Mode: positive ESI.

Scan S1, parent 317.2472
INTENSE (>50%)	317.247 [precursor]
MODERATE (15-50%)	121.101 [C9H13+]	81.070 [C6H9+]	135.117 [C10H15+]	161.133 [C12H17+]	119.086 [C9H11+]	133.101 [C10H13+]	95.086 [C7H11+]	147.117 [C11H15+]	285.221 [C20H29O+ loss of CH4O]	267.210 [C20H27+ loss of CH6O2]	67.055 [C5H7+]	93.070 [C7H9+]	91.054 [C7H7+]	175.148 [C13H19+]	105.070 [C8H9+]	107.086 [C8H11+]	109.101 [C8H13+]
What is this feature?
Ion formula C21H33O2+; adduct and structure open. (p = 1.00). RT = 504 s

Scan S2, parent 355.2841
INTENSE (>50%)	355.282 [precursor]	245.226 [C18H29+]	263.236 [C18H31O+ loss of C3H8O3]	95.085 [C7H11+]	81.070 [C6H9+]
MODERATE (15-50%)	109.101 [C8H13+]	337.273 [C21H37O3+ loss of H2O]	67.054	121.101 [C9H13+]	123.117 [C9H15+]	308.898	97.101 [C7H13+]	163.148 [C12H19+]	135.117 [C10H15+]	149.133 [C11H17+]	83.086 [C6H11+]	69.070	93.070 [C7H9+]
Annotation?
Tentative: MG 18:2 (C21H38O4, [M+H]+). The chain is known only by its carbons and double bonds. RT = 449 s

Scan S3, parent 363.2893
INTENSE (>50%)	363.290 [precursor]	179.143 [C12H19O+]
MODERATE (15-50%)	123.080 [C8H11O+]	90.977
FAINT (<15%)	158.964	307.226 [C19H31O3+ loss of C4H8]	331.263 [C22H35O2+ loss of CH4O]	81.070 [C6H9+]	95.085 [C7H11+]	109.065 [C7H9O+]	180.147	147.117 [C11H15+]	69.070 [C5H9+]	107.086 [C8H11+]	71.086 [C5H11+]	119.086 [C9H11+]	109.101 [C8H13+]	121.101 [C9H13+]
Which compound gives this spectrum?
Ion formula C23H39O3+; adduct and structure open. (p = 0.96). RT = 481 s

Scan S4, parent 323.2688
INTENSE (>50%)	61.040
MODERATE (15-50%)	95.086 [C7H11+]	81.070 [C6H9+]	245.226 [C18H29+ loss of CH6N2O2]	263.236 [C18H31O+ loss of CH4N2O]	109.101 [C8H13+]
FAINT (<15%)	69.070 [C5H9+]	83.086 [C6H11+]	280.263 [C18H34NO+ loss of HNCO]	67.055 [C5H7+]	97.101 [C7H13+]	123.117 [C9H15+]	133.101 [C10H13+]	323.269 [precursor]	121.101 [C9H13+]	93.070 [C7H9+]	149.132 [C11H17+]	55.055 [C4H7+]
Annotation?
Precursor ion composition C19H35N2O2+; no structure assigned. RT = 452 s

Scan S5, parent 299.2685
INTENSE (>50%)	61.040	256.263 [C16H34NO+ loss of HNCO]
FAINT (<15%)	57.070 [C4H9+]	71.086 [C5H11+]	299.269 [precursor]	95.086 [C7H11+]	85.101 [C6H13+]	81.070 [C6H9+]	83.086 [C6H11+]	184.889	257.267	109.101	239.237	69.070	97.101	123.117	67.055	88.076
Identity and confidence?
C17H35N2O2+; most likely C17H34N2O2 as [M+H]+. No structure assigned. (p = 0.91). RT = 472 s.
Possible structures for C17H34N2O2 [M+H]+ (probability): N-carbamoylhexadecanamide, CCCCCCCCCCCCCCCC(=O)NC(N)=O (0.27); not listed (0.73)

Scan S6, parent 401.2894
INTENSE (>50%)	57.070 [C4H9+]	81.034 [C5H5O+]	127.039 [C6H7O3+]	95.086 [C7H11+]	71.086 [C5H11+]	109.028 [C6H5O2+]	69.034 [C4H5O+]	85.029 [C4H5O2+]	97.028 [C5H5O2+]	85.101 [C6H13+]
MODERATE (15-50%)	81.070 [C6H9+]	83.086 [C6H11+]	109.101 [C8H13+]	383.280 [C22H39O5+ loss of H2O]	239.237 [C16H31O+]	123.117 [C9H15+]	69.070 [C5H9+]	97.101 [C7H13+]
What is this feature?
Ion formula C22H41O6+; adduct and structure open. (p = 1.00). RT = 413 s

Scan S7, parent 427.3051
INTENSE (>50%)	85.028 [C4H5O2+]	265.252 [C18H33O+]	95.085 [C7H11+]	127.039 [C6H7O3+]	69.034 [C4H5O+]	81.070 [C6H9+]	69.070 [C5H9+]	83.086 [C6H11+]
MODERATE (15-50%)	121.101 [C9H13+]	97.101 [C7H13+]	109.101 [C8H13+]	67.055 [C5H7+]	135.117 [C10H15+]	247.242 [C18H31+]	93.070 [C7H9+]	149.133 [C11H17+]	410.305	57.070 [C4H9+]
Best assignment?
Ion formula C24H43O6+; adduct and structure open. (p = 0.98). RT = 419 s

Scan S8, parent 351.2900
INTENSE (>50%)	351.290 [precursor]
FAINT (<15%)	333.280 [C22H37O2+ loss of H2O]	69.070 [C5H9+]	81.070 [C6H9+]	93.070 [C7H9+]	149.131	163.149	110.854	121.101 [C9H13+]	135.117 [C10H15+]	107.086 [C8H11+]	122.949
Best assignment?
Ion formula C22H39O3+; adduct and structure open. (p = 0.98). RT = 513 s.
Possible structures for C22H38O3 [M+H]+ (probability): CCOC(=O)CC(C)(O)CCC1=C(C)CCC2C(C)(C)CCCC12C (0.11); CCOC1CC(CCC2(C)C(C)CCC3(C)C(CO)=CCCC32)CO1 (0.05); C=C1CCC2C(C)(C)CCCC2(C)C1CCC(C)C(CO)OC(C)=O (0.04); not listed (0.80)

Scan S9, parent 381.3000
INTENSE (>50%)	331.263 [C22H35O2+ loss of CH6O2]
MODERATE (15-50%)	303.268 [C21H35O+ loss of C2H6O3]	89.060	363.287
FAINT (<15%)	349.273 [C22H37O3+ loss of CH4O]	332.266	133.086	57.070 [C4H9+]	179.143 [C12H19O+]	71.086 [C5H11+]	191.143 [C13H19O+]	95.086 [C7H11+]	264.268	81.070 [C6H9+]	69.070 [C5H9+]	121.102 [C9H13+]	123.080	195.123
What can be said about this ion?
Ion formula C23H41O4+; adduct and structure open. (p = 0.99). RT = 431 s

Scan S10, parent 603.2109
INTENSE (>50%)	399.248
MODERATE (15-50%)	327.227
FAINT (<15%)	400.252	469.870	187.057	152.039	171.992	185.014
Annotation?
Unassigned. RT = 514 s

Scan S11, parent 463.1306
INTENSE (>50%)	299.061 [C16H13NO3S+•]	225.043	223.064
MODERATE (15-50%)	167.055	91.057 [C4H11S+]	227.023	300.063
FAINT (<15%)	285.009	355.070	155.011 [C8H2F3+]	283.030	123.044	297.082	95.085 [C7H11+]	149.045	281.051 [C16H7F2N2O+]	455.877	105.071 [C5H10FO+]
What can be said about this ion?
Ion formula C23H22F3N2O3S+; adduct and structure open. (p = 0.99). RT = 456 s

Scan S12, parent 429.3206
INTENSE (>50%)	95.085 [C7H11+]	57.070 [C4H9+]	71.086 [C5H11+]	69.034 [C4H5O+]	127.039 [C6H7O3+]	81.070 [C6H9+]	97.101 [C7H13+]	85.101 [C6H13+]	109.101 [C8H13+]	267.268 [C18H35O+]	85.029 [C4H5O2+]
MODERATE (15-50%)	83.086 [C6H11+]	123.117 [C9H15+]	67.055 [C5H7+]	69.070 [C5H9+]	111.117 [C8H15+]	137.132 [C10H17+]	97.029 [C5H5O2+]
What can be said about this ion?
Ion formula C24H45O6+; adduct and structure open. (p = 0.99). RT = 452 s

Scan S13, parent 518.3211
INTENSE (>50%)	146.982 [C2H5NaO4P+]
MODERATE (15-50%)	459.248 [C21H41NaO7P+ loss of C3H9N]	313.273 [C19H37O3+]	86.097 [C5H12N+]	518.322 [precursor]
FAINT (<15%)	57.070 [C4H9+]	71.086 [C5H11+]	95.086 [C7H11+]	85.101 [C6H13+]	460.252	314.277	104.107	83.086	109.101	81.070	57.034	257.248	69.070
Best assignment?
Ion formula C24H50NNaO7P+; adduct and structure open. Class: Glycerophospholipids. (p = 1.00). RT = 370 s

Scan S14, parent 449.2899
INTENSE (>50%)	131.086 [C10H11+]	95.086 [C7H11+]	93.070 [C7H9+]	81.070 [C6H9+]	119.086 [C9H11+]	133.101 [C10H13+]	105.070 [C8H9+]	67.055 [C5H7+]	145.101 [C11H13+]	121.101 [C9H13+]	91.054 [C7H7+]	287.236 [C20H31O+]	107.086 [C8H11+]	117.070 [C9H9+]	69.034 [C4H5O+]	449.291 [precursor]	79.055 [C6H7+]	171.117 [C13H15+]
Identity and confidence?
Ion formula C26H41O6+; adduct and structure open. (p = 0.99). RT = 397 s

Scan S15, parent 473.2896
INTENSE (>50%)	81.070 [C6H9+]	93.070 [C7H9+]	131.086 [C10H11+]	95.085 [C7H11+]	67.055 [C5H7+]	105.070 [C8H9+]	119.086 [C9H11+]	133.101 [C10H13+]	91.054 [C7H7+]	107.086 [C8H11+]	473.290 [precursor]	159.117 [C12H15+]	145.102 [C11H13+]	85.028 [C4H5O2+]	79.054 [C6H7+]	121.101 [C9H13+]	157.101 [C12H13+]	117.070 [C9H9+]
Annotation?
Ion formula C28H41O6+; adduct and structure open. (p = 1.00). RT = 395 s

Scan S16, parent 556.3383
INTENSE (>50%)	184.073 [C5H15NO4P+]	104.107 [C5H14NO+]
MODERATE (15-50%)	86.097 [C5H12N+]
FAINT (<15%)	125.000 [C2H6O4P+]	556.341 [precursor]	60.081 [C3H10N+]	538.329
Identity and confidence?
Level 3: LPC 21:5 | C29H50NO7P | [M+H]+. RT = 361 s

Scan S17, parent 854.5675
INTENSE (>50%)	184.073 [C5H15NO4P+]
MODERATE (15-50%)	86.097 [C5H12N+]	146.982
FAINT (<15%)	125.000 [C2H6O4P+]	671.498	185.077	95.085
Identity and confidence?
Lipid PC 42:10 (C50H80NO8P, [M+H]+); chains and positions are not fixed. (p = 0.96). RT = 481 s

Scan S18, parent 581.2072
INTENSE (>50%)	445.233	373.212
FAINT (<15%)	446.237	90.977	310.785	312.339	379.016	243.752	110.847	296.707	151.173	141.893	91.051 [C2H7N2O2+]	66.987
Best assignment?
Ion C32H32F3N2O3S+; neutral C32H31F3N2O3S, RDBE 17; structure open. RT = 479 s

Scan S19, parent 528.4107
INTENSE (>50%)	104.107	89.060 [C4H9O2+]
MODERATE (15-50%)	133.086 [C6H13O3+]	57.070 [C4H9+]	85.101 [C6H13+]
FAINT (<15%)	71.086 [C5H11+]	177.112 [C8H17O4+]	86.097	184.074 [C9H12O4+•]	62.061	511.380	83.086 [C6H11+]	73.065	229.216	117.091	141.163	387.291	185.191
What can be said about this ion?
Ion formula C26H58NO9+; adduct and structure open. (p = 0.98). RT = 383 s

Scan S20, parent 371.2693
INTENSE (>50%)	354.243 [C23H32NO2+ loss of NH3]	131.086 [C10H11+]	93.070 [C7H9+]	61.040	311.236 [C22H31O+ loss of CH4N2O]	145.101 [C11H13+]
MODERATE (15-50%)	67.055 [C5H7+]	81.070 [C6H9+]	133.101 [C10H13+]	105.070 [C8H9+]	119.086 [C9H11+]	159.117 [C12H15+]	95.085 [C7H11+]	173.132 [C13H17+]	121.101 [C9H13+]	293.226 [C22H29+ loss of CH6N2O2]	117.070 [C9H9+]	91.054 [C7H7+]
Identity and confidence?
Best ion formula, uncertain: C23H35N2O2+. (p = 0.70). RT = 445 s.
Possible structures for C23H34N2O2 [M+H]+ (probability): CCC=CCC=CCC=CCC=CCC=CCC=CCCC(=O)NC(N)=O (in silico) (0.20); not listed (0.80)

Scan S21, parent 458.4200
INTENSE (>50%)	174.149 [C9H20NO2+]	458.420 [precursor]
MODERATE (15-50%)	325.311 [C21H41O2+]	156.139 [C9H18NO+]	98.097 [C6H12N+]
FAINT (<15%)	116.107 [C6H14NO+]	71.086 [C5H11+]	184.889	95.085 [C7H11+]	366.820	178.970	95.032	65.967	69.071	57.070
Annotation?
Ion formula C27H56NO4+; adduct and structure open. Class: Fatty Acyls. (p = 0.99). RT = 472 s

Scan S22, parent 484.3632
INTENSE (>50%)	202.107 [C9H16NO4+]
FAINT (<15%)	220.118 [C9H18NO5+]	184.097 [C9H14NO3+]	142.086 [C7H12NO2+]	203.111	124.076 [C7H10NO+]	90.055 [C3H8NO2+]	116.034
Best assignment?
Ion formula C27H50NO6+; adduct and structure open. (p = 1.00). RT = 488 s

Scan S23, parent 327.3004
INTENSE (>50%)	61.040	284.294 [C18H38NO+ loss of HNCO]
MODERATE (15-50%)	90.977
FAINT (<15%)	71.086 [C5H11+]	327.300 [precursor]	88.076 [C4H10NO+]	95.085 [C7H11+]	158.964	285.299	85.101 [C6H13+]	57.070	81.070	83.085	97.101	164.841	109.102	220.815
Which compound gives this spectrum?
C19H39N2O2+; most likely C19H38N2O2 as [M+H]+. No structure assigned. (p = 0.96). RT = 512 s.
Possible structures for C19H38N2O2 [M+H]+ (probability): N-carbamoyloctadecanamide, CCCCCCCCCCCCCCCCCC(=O)NC(N)=O (0.21); not listed (0.79)

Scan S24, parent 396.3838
INTENSE (>50%)	337.310 [C22H41O2+ loss of C3H9N]	396.384 [precursor]
MODERATE (15-50%)	83.086 [C6H11+]	69.070 [C5H9+]	97.101 [C7H13+]
FAINT (<15%)	338.312	81.070 [C6H9+]	340.189	57.070 [C4H9+]	113.050	67.066	60.081 [C3H10N+]
Annotation?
C25H50NO2+; most likely C25H50NO2 as [M]+. No structure assigned. (p = 0.90). RT = 484 s

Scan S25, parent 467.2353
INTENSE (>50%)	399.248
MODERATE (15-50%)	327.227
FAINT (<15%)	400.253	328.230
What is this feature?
Unknown. RT = 514 s

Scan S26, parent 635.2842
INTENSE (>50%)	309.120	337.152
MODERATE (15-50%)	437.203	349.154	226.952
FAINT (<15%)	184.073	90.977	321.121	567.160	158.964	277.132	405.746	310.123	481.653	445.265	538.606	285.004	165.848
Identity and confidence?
No confident match or formula. RT = 429 s

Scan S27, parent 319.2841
INTENSE (>50%)	89.060
MODERATE (15-50%)	57.070 [C4H9+]	71.086 [C5H11+]	85.101 [C6H13+]	80.948	151.097 [C6H15O4+]
FAINT (<15%)	133.086	81.070	111.992	179.010	66.001	69.078	68.976
Identity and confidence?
Triethylene Glycol Monododecyl Ether, C18H38O4, [M+H]+, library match (level 2). SMILES C(CC)CCCCCCCCCOCCOCCOCCO Chain, branch and double-bond positions are not determined. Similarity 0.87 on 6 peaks. RT = 432 s

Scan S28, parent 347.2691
INTENSE (>50%)	330.242 [C21H32NO2+ loss of NH3]	287.237 [C20H31O+ loss of CH4N2O]	269.226 [C20H29+ loss of CH6N2O2]	81.070 [C6H9+]
MODERATE (15-50%)	121.101 [C9H13+]	61.040	95.086 [C7H11+]	67.055 [C5H7+]	107.086 [C8H11+]	93.070 [C7H9+]	119.086 [C9H11+]	133.101 [C10H13+]	131.085 [C10H11+]	203.180 [C15H23+]	109.101 [C8H13+]	147.117 [C11H15+]	185.133 [C14H17+]	105.070 [C8H9+]
What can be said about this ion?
C21H35N2O2+; most likely C21H34N2O2 as [M+H]+. No structure assigned. (p = 0.87). RT = 450 s.
Possible structures for C21H34N2O2 [M+H]+ (probability): CCCCCC=CCC=CCC=CCC=CCCCC(=O)NC(N)=O (in silico) (0.19); not listed (0.81)

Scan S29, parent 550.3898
INTENSE (>50%)	184.073 [C5H15NO4P+]
MODERATE (15-50%)	104.107 [C5H14NO+]
FAINT (<15%)	86.097 [C5H12N+]	339.289 [C21H39O3+]	265.252 [C18H33O+]	247.241 [C18H31+]	125.000	135.117	490.291	81.070	357.299	121.101	105.110	95.086	550.386 [precursor]
Best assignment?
Ion formula C28H57NO7P+; adduct and structure open. Class: Glycerophospholipids. (p = 1.00). RT = 418 s
